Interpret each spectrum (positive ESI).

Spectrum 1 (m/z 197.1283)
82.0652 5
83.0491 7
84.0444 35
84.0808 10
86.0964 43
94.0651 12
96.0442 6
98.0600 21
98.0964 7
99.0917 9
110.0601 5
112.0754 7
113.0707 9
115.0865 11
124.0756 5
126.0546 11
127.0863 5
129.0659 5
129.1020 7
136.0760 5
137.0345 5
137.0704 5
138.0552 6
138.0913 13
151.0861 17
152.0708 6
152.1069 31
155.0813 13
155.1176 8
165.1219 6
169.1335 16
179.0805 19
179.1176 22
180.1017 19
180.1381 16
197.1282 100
The ion is C10H17N2O2+. (p = 0.98). tR 96 s.
Fragment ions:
- 82.0652: C5H8N+
- 83.0491: C5H7O+
- 84.0444: C4H6NO+
- 84.0808: C5H10N+
- 86.0964: C5H12N+
- 94.0651: C6H8N+
- 96.0442: C5H6NO+
- 98.0600: C5H8NO+ loss of C5H9NO
- 98.0964: C6H12N+ loss of C4H5NO2
- 99.0917: C5H11N2+ loss of C5H6O2
- 110.0601: C6H8NO+ loss of C4H9NO
- 112.0754: C6H10NO+ loss of C4H7NO
- 113.0707: C5H9N2O+ loss of C5H8O
- 115.0865: C5H11N2O+ loss of C5H6O
- 124.0756: C7H10NO+ loss of C3H7NO
- 126.0546: C6H8NO2+ loss of C4H9N
- 127.0863: C6H11N2O+ loss of C4H6O
- 129.0659: C5H9N2O2+ loss of C5H8
- 129.1020: C6H13N2O+ loss of C4H4O
- 136.0760: C8H10NO+ loss of C2H7NO
- 137.0704: C7H9N2O+ loss of C3H8O
- 138.0552: C7H8NO2+ loss of C3H9N
- 138.0913: C8H12NO+ loss of C2H5NO
- 151.0861: C8H11N2O+ loss of C2H6O
- 152.0708: C8H10NO2+ loss of C2H7N
- 152.1069: C9H14NO+ loss of CH3NO
- 155.0813: C7H11N2O2+ loss of C3H6
- 155.1176: C8H15N2O+ loss of C2H2O
- 169.1335: C9H17N2O+ loss of CO
- 179.1176: C10H15N2O+ loss of H2O
- 180.1017: C10H14NO2+ loss of NH3
- 197.1282: C10H17N2O2+ precursor

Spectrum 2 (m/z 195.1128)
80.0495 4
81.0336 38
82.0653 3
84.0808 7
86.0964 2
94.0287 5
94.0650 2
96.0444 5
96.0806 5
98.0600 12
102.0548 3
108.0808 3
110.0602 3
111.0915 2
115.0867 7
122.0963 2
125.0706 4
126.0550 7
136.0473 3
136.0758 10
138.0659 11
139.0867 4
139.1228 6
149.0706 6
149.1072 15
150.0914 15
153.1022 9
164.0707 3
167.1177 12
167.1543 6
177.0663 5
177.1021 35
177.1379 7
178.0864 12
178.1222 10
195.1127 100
Ion formula probably C10H15N2O2+. (p = 0.82). tR 97 s.
Chance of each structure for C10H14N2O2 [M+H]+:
- O=C1C2CCCN2C(=O)C2CCCN12 0.05
- Laccarin, CC(O)=C1C(O)=NC2C1=NCCC2C 0.04
- O=C1NCCCC1NC(=O)C12CC1C2 0.03
- not listed 0.88
Fragment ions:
- 80.0495: C5H6N+
- 81.0336: C5H5O+
- 82.0653: C5H8N+
- 84.0808: C5H10N+
- 86.0964: C5H12N+
- 94.0287: C5H4NO+
- 94.0650: C6H8N+
- 96.0444: C5H6NO+ loss of C5H9NO
- 96.0806: C6H10N+ loss of C4H5NO2
- 98.0600: C5H8NO+ loss of C5H7NO
- 102.0548: C4H8NO2+ loss of C6H7N
- 108.0808: C7H10N+ loss of C3H5NO2
- 110.0602: C6H8NO+ loss of C4H7NO
- 111.0915: C6H11N2+ loss of C4H4O2
- 115.0867: C5H11N2O+ loss of C5H4O
- 122.0963: C8H12N+ loss of C2H3NO2
- 125.0706: C6H9N2O+ loss of C4H6O
- 126.0550: C6H8NO2+ loss of C4H7N
- 136.0758: C8H10NO+ loss of C2H5NO
- 139.0867: C7H11N2O+ loss of C3H4O
- 139.1228: C8H15N2+ loss of C2O2
- 149.0706: C8H9N2O+ loss of C2H6O
- 149.1072: C9H13N2+ loss of CH2O2
- 150.0914: C9H12NO+ loss of CH3NO
- 153.1022: C8H13N2O+ loss of C2H2O
- 164.0707: C9H10NO2+ loss of CH5N
- 167.1177: C9H15N2O+ loss of CO
- 177.1021: C10H13N2O+ loss of H2O
- 178.0864: C10H12NO2+ loss of NH3
- 195.1127: C10H15N2O2+ precursor

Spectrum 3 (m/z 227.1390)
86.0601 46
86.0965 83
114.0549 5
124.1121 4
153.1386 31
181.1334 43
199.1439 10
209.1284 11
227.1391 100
Ion C11H19N2O3+, likely [M+H]+ of C11H18N2O3; structure open. Likely class: Carboxylic acids and derivatives. (p = 0.98). tR 98 s.
Chance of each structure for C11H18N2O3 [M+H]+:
- CC(C)CC1NC(=O)C2C(O)CCN2C1=O 0.27
- cyclo(L-Leu-L-4-Hyp), CC(C)CC1NC(=O)C2CC(O)CN2C1=O 0.12
- cyclo(2-Hydroxy-Pro-Leu), CC(C)CC1NC(=O)C2(O)CCCN2C1=O 0.09
- CCC(C)C1NC(=O)C2C(O)CCN2C1=O 0.06
- CC(C)CC1N=C(O)C2CCC(O)N2C1=O 0.06
- not listed 0.40
Fragment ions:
- 86.0601: C4H8NO+
- 86.0965: C5H12N+
- 114.0549: C5H8NO2+
- 124.1121: C8H14N+
- 153.1386: C9H17N2+ loss of C2H2O3
- 181.1334: C10H17N2O+ loss of CH2O2
- 199.1439: C10H19N2O2+ loss of CO
- 209.1284: C11H17N2O2+ loss of H2O
- 227.1391: C11H19N2O3+ precursor

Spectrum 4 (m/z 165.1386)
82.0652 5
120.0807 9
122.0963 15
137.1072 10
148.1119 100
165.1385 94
Ion C10H17N2+, likely [M+H]+ of C10H16N2; structure open. (p = 0.81). tR 99 s.
Fragment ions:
- 82.0652: C5H8N+ loss of C5H9N
- 120.0807: C8H10N+ loss of C2H7N
- 122.0963: C8H12N+ loss of C2H5N
- 137.1072: C8H13N2+ loss of C2H4
- 148.1119: C10H14N+ loss of NH3
- 165.1385: C10H17N2+ precursor

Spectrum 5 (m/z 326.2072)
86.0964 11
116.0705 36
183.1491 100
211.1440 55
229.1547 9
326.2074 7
Ion C16H28N3O4+, likely [M+H]+ of C16H27N3O4; structure open. (p = 1.00). tR 99 s.
Chance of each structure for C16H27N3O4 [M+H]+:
- Pro-Ile-Pro, CCC(C)C(NC(=O)C1CCCN1)C(=O)N1CCCC1C(=O)O 0.47
- Pro-Leu-Pro, CC(C)CC(NC(=O)C1CCCN1)C(=O)N1CCCC1C(=O)O 0.14
- not listed 0.39
Fragment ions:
- 86.0964: C5H12N+
- 116.0705: C5H10NO2+
- 183.1491: C10H19N2O+
- 211.1440: C11H19N2O2+
- 229.1547: C11H21N2O3+ loss of C5H7NO
- 326.2074: C16H28N3O4+ precursor

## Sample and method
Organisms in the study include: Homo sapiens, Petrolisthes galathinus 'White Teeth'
Mass spectrometer: Q Exactive
Study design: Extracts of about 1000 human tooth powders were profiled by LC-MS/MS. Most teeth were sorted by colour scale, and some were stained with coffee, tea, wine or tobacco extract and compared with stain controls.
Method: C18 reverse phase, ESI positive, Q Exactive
Extract: methanol-water (1:1)
Project: phase2 1000 teeth
Repository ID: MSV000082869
